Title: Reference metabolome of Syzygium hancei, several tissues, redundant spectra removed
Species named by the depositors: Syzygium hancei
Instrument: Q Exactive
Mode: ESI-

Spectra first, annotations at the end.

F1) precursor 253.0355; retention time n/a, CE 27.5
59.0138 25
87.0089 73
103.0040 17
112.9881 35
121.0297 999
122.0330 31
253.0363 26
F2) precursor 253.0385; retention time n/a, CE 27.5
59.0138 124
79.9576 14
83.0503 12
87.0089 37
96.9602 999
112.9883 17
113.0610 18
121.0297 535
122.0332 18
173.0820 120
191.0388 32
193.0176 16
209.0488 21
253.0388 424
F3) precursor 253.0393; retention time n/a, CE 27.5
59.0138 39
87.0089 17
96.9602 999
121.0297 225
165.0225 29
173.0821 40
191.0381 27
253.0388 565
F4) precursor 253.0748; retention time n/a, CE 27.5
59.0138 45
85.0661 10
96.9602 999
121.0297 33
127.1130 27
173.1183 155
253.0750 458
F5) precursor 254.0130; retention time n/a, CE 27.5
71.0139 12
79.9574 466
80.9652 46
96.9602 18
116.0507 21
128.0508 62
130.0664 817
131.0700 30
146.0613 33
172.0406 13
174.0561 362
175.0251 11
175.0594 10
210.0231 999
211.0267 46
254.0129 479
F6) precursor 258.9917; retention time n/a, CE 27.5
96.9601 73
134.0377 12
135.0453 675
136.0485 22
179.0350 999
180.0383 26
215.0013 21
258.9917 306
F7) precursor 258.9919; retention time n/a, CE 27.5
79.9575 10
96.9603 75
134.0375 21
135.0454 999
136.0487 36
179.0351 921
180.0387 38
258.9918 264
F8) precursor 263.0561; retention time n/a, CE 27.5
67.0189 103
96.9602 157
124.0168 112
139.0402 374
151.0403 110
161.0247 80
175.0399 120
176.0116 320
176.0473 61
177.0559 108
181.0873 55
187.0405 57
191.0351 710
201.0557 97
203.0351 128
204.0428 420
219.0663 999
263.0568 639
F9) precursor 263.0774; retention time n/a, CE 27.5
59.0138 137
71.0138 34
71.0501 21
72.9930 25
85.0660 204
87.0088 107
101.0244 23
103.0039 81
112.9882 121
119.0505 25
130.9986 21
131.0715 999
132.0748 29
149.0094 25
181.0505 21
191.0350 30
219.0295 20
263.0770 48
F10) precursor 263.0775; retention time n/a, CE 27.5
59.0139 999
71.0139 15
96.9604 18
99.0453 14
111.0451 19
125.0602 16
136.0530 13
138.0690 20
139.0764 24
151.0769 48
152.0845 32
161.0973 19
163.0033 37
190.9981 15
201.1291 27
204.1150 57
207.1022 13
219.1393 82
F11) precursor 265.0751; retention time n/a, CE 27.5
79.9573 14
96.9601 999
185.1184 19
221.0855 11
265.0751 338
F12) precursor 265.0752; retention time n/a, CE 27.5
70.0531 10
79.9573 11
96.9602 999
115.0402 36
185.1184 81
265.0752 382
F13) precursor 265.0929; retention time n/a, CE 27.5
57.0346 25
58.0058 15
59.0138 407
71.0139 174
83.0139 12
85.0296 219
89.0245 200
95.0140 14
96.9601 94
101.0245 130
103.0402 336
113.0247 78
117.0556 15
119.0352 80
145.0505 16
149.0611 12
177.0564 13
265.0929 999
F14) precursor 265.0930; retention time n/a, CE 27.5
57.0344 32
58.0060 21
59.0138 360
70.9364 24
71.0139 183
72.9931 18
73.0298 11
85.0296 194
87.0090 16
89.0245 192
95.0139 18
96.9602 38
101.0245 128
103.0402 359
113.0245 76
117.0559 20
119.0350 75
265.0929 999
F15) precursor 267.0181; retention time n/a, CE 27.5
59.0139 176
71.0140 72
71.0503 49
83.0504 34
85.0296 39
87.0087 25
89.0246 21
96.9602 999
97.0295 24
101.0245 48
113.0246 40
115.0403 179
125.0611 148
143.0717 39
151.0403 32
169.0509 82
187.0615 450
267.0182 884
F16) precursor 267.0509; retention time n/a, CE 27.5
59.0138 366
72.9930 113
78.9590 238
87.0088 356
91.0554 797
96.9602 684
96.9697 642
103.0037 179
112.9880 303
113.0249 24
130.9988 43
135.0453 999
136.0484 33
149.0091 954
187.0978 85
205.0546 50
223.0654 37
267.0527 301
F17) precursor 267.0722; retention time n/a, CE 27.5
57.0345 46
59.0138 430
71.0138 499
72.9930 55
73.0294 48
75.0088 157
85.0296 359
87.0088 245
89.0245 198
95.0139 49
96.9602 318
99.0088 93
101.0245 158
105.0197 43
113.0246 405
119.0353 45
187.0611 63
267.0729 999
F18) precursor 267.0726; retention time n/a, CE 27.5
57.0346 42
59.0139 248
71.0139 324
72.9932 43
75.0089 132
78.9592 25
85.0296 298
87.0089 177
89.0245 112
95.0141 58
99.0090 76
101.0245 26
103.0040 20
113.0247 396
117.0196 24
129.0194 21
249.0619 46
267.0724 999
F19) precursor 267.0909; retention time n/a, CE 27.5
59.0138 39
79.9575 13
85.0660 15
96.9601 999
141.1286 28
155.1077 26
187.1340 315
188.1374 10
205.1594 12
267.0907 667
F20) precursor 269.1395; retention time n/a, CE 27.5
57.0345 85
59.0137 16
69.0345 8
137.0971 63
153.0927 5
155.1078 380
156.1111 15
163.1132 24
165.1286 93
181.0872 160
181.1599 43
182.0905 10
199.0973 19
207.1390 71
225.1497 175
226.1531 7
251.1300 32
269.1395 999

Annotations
F1 (253.0355): C11H9O7-; most likely C11H10O7 as [M-H]-. No structure assigned. Likely class: Benzene and substituted derivatives.
Peak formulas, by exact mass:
253.0363: C11H9O7- (precursor)
121.0297: C7H5O2-
87.0089: C3H3O3-
Structure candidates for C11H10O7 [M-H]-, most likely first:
Benzoyl meso-tartaric acid, O=C(OC(C(=O)O)C(O)C(=O)O)c1ccccc1 0.40
4-benzoyloxy-2,3-dihydroxy-4-oxobutanoic acid, O=C(OC(=O)C(O)C(O)C(=O)O)c1ccccc1 0.04
something else 0.56
F2 (253.0385): C8H13O7S-; most likely C8H14O7S as [M-H]-. No structure assigned.
Peak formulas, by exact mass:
253.0388: C8H13O7S- (precursor)
173.0820: C8H13O4- (SO3 lost)
121.0297: C7H5O2-
96.9602: HO4S-
59.0138: C2H3O2-
F3 (253.0393): C8H13O7S-; most likely C8H14O7S as [M-H]-. No structure assigned.
Peak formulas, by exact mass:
253.0388: C8H13O7S- (precursor)
173.0821: C8H13O4- (SO3 lost)
121.0297: C7H5O2-
96.9602: HO4S-
F4 (253.0748): C9H17O6S-; most likely C9H18O6S as [M-H]-. No structure assigned. Likely class: Organic sulfuric acids and derivatives.
Peak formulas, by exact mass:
253.0750: C9H17O6S- (precursor)
173.1183: C9H17O3- (SO3 lost)
96.9602: HO4S-
59.0138: C2H3O2-
F5 (254.0130): C10H8NO5S-; most likely C10H9NO5S as [M-H]-. No structure assigned. Likely class: Indoles and derivatives.
Peak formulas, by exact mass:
254.0129: C10H8NO5S- (precursor)
210.0231: C9H8NO3S- (CO2 lost)
174.0561: C10H8NO2- (SO3 lost)
130.0664: C9H8N-
128.0508: C9H6N-
80.9652: HO3S-
Structure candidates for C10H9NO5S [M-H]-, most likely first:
2-(2-sulfo-1H-indol-3-yl)acetic acid, O=C(O)Cc1c(S(=O)(=O)O)[nH]c2ccccc12 0.37
2-(1-sulfoindol-3-yl)acetic acid, O=C(O)Cc1cn(S(=O)(=O)O)c2ccccc12 0.12
3-sulfo-1,2-dihydroquinoline-4-carboxylic acid, O=C(O)C1=C(S(=O)(=O)O)CNc2ccccc21 0.07
something else 0.44
F6 (258.9917): C9H7O7S-; most likely C9H8O7S as [M-H]-. No structure assigned. Likely class: Cinnamic acids and derivatives.
Peak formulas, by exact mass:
258.9917: C9H7O7S- (precursor)
179.0350: C9H7O4- (SO3 lost)
135.0453: C8H7O2-
96.9601: HO4S-
Structure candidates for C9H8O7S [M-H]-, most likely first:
caffeic acid 3-sulfate, O=C(O)C=Cc1ccc(O)c(OS(=O)(=O)O)c1 0.12
Caffeic acid 4-O-sulfate, O=C(O)C=Cc1ccc(OS(=O)(=O)O)c(O)c1 0.11
something else 0.77
F7 (258.9919): C9H7O7S-; most likely C9H8O7S as [M-H]-. No structure assigned. Likely class: Cinnamic acids and derivatives.
Peak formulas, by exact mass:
258.9918: C9H7O7S- (precursor)
179.0351: C9H7O4- (SO3 lost)
135.0454: C8H7O2-
96.9603: HO4S-
Structure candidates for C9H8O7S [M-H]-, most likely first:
caffeic acid 3-sulfate, O=C(O)C=Cc1ccc(O)c(OS(=O)(=O)O)c1 0.12
Caffeic acid 4-O-sulfate, O=C(O)C=Cc1ccc(OS(=O)(=O)O)c(O)c1 0.11
something else 0.77
F8 (263.0561): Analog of 3-(5,7-dimethoxy-4-oxochromen-2-yl)propanoic acid (COc1cc(OC)c2c(=O)cc(CCC(=O)O)oc2c1); mass difference -14.0157, -CH2. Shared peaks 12, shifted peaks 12. So [M-H]- of C13H12O6. The scaffold is a hypothesis.
Peak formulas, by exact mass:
263.0568: C13H11O6- (precursor)
219.0663: C12H11O4- (CO2 lost)
204.0428: C11H8O4-•
203.0351: C11H7O4- (C2H4O2 lost)
201.0557: C12H9O3- (CH2O3 lost)
191.0351: C10H7O4- (C3H4O2 lost)
187.0405: C11H7O3- (C2H4O3 lost)
175.0399: C10H7O3- (C3H4O3 lost)
161.0247: C9H5O3-
139.0402: C7H7O3-
124.0168: C6H4O3-•
67.0189: C4H3O-
F9 (263.0774): C10H15O8-; most likely C10H16O8 as [M-H]-. No structure assigned.
Peak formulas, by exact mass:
263.0770: C10H15O8- (precursor)
131.0715: C6H11O3-
112.9882: C4HO4-
103.0039: C3H3O4-
87.0088: C3H3O3-
85.0660: C5H9O-
59.0138: C2H3O2-
F10 (263.0775): Composition C10H15O8-; not identified further.
Peak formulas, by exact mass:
151.0769: C9H11O2-
59.0139: C2H3O2-
F11 (265.0751): C10H17O6S-; most likely C10H18O6S as [M-H]-. No structure assigned.
Peak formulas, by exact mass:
265.0751: C10H17O6S- (precursor)
96.9601: HO4S-
F12 (265.0752): C10H17O6S-; most likely C10H18O6S as [M-H]-. No structure assigned.
Peak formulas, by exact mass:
265.0752: C10H17O6S- (precursor)
185.1184: C10H17O3- (SO3 lost)
96.9602: HO4S-
F13 (265.0929): C10H17O8-; most likely C10H18O8 as [M-H]-. No structure assigned. Likely class: Organooxygen compounds.
Peak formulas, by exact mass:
265.0929: C10H17O8- (precursor)
119.0352: C4H7O4-
113.0247: C5H5O3-
103.0402: C4H7O3-
101.0245: C4H5O3-
89.0245: C3H5O3-
85.0296: C4H5O2-
71.0139: C3H3O2-
59.0138: C2H3O2-
57.0346: C3H5O-
Structure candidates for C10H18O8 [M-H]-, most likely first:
CC(C)(OC1OC(CO)C(O)C(O)C1O)C(=O)O 0.23
something else 0.77
F14 (265.0930): C10H17O8-; most likely C10H18O8 as [M-H]-. No structure assigned. Likely class: Organooxygen compounds.
Peak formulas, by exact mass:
265.0929: C10H17O8- (precursor)
119.0350: C4H7O4-
117.0559: C5H9O3-
113.0245: C5H5O3-
103.0402: C4H7O3-
101.0245: C4H5O3-
95.0139: C5H3O2-
89.0245: C3H5O3-
87.0090: C3H3O3-
85.0296: C4H5O2-
72.9931: C2HO3-
71.0139: C3H3O2-
59.0138: C2H3O2-
57.0344: C3H5O-
Structure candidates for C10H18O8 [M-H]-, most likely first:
CC(C)(OC1OC(CO)C(O)C(O)C1O)C(=O)O 0.23
something else 0.77
F15 (267.0181): C8H11O8S-; most likely C8H12O8S as [M-H]-. No structure assigned.
Peak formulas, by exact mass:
267.0182: C8H11O8S- (precursor)
187.0615: C8H11O5- (SO3 lost)
169.0509: C8H9O4- (H2O4S lost)
125.0611: C7H9O2-
115.0403: C5H7O3-
113.0246: C5H5O3-
101.0245: C4H5O3-
96.9602: HO4S-
71.0503: C4H7O-
71.0140: C3H3O2-
59.0139: C2H3O2-
F16 (267.0509): C12H11O7-; most likely C12H12O7 as [M-H]-. No structure assigned.
Peak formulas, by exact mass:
267.0527: C12H11O7- (precursor)
149.0091: C4H5O6-
135.0453: C8H7O2-
130.9988: C4H3O5-
112.9880: C4HO4-
103.0037: C3H3O4-
91.0554: C7H7-
87.0088: C3H3O3-
72.9930: C2HO3-
59.0138: C2H3O2-
Structure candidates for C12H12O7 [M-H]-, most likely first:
2,3-dihydroxy-4-oxo-4-(2-phenylacetyl)oxybutanoic acid, O=C(Cc1ccccc1)OC(=O)C(O)C(O)C(=O)O 0.18
O=C(Cc1ccccc1)OC(C(=O)O)C(O)C(=O)O (in silico) 0.05
something else 0.77
F17 (267.0722): C9H15O9-; most likely C9H16O9 as [M-H]-. No structure assigned.
Peak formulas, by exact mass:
267.0729: C9H15O9- (precursor)
187.0611: C8H11O5- (CH4O4 lost)
119.0353: C4H7O4-
113.0246: C5H5O3-
105.0197: C3H5O4-
101.0245: C4H5O3-
99.0088: C4H3O3-
95.0139: C5H3O2-
89.0245: C3H5O3-
87.0088: C3H3O3-
85.0296: C4H5O2-
75.0088: C2H3O3-
73.0294: C3H5O2-
72.9930: C2HO3-
71.0138: C3H3O2-
59.0138: C2H3O2-
57.0345: C3H5O-
Structure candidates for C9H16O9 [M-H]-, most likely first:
O=C(O)C1OC(OCC(O)CO)C(O)C(O)C1O (in silico) 0.06
O=C(O)C1OC(C(O)C(O)CO)C(O)C(O)C1O 0.05
O=C(O)C1OC(OC(CO)CO)C(O)C(O)C1O (in silico) 0.04
something else 0.85
F18 (267.0726): C9H15O9-; most likely C9H16O9 as [M-H]-. No structure assigned.
Peak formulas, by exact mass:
267.0724: C9H15O9- (precursor)
249.0619: C9H13O8- (H2O lost)
129.0194: C5H5O4-
117.0196: C4H5O4-
113.0247: C5H5O3-
103.0040: C3H3O4-
101.0245: C4H5O3-
99.0090: C4H3O3-
95.0141: C5H3O2-
89.0245: C3H5O3-
87.0089: C3H3O3-
85.0296: C4H5O2-
75.0089: C2H3O3-
72.9932: C2HO3-
71.0139: C3H3O2-
59.0139: C2H3O2-
57.0346: C3H5O-
Structure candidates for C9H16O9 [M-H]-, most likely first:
O=C(O)C1OC(OCC(O)CO)C(O)C(O)C1O (in silico) 0.06
O=C(O)C1OC(C(O)C(O)CO)C(O)C(O)C1O 0.05
O=C(O)C1OC(OC(CO)CO)C(O)C(O)C1O (in silico) 0.04
something else 0.85
F19 (267.0909): C10H19O6S-; most likely C10H20O6S as [M-H]-. No structure assigned.
Peak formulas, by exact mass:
267.0907: C10H19O6S- (precursor)
187.1340: C10H19O3- (SO3 lost)
96.9601: HO4S-
F20 (269.1395): C14H21O5-; most likely C14H22O5 as [M-H]-. No structure assigned.
Peak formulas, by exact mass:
269.1395: C14H21O5- (precursor)
251.1300: C14H19O4- (H2O lost)
225.1497: C13H21O3- (CO2 lost)
207.1390: C13H19O2- (CH2O3 lost)
199.0973: C10H15O4- (C4H6O lost)
181.1599: C12H21O- (C2O4 lost)
181.0872: C10H13O3- (C4H8O2 lost)
165.1286: C11H17O-
163.1132: C11H15O-
155.1078: C9H15O2-
137.0971: C9H13O-
59.0137: C2H3O2-
57.0345: C3H5O-
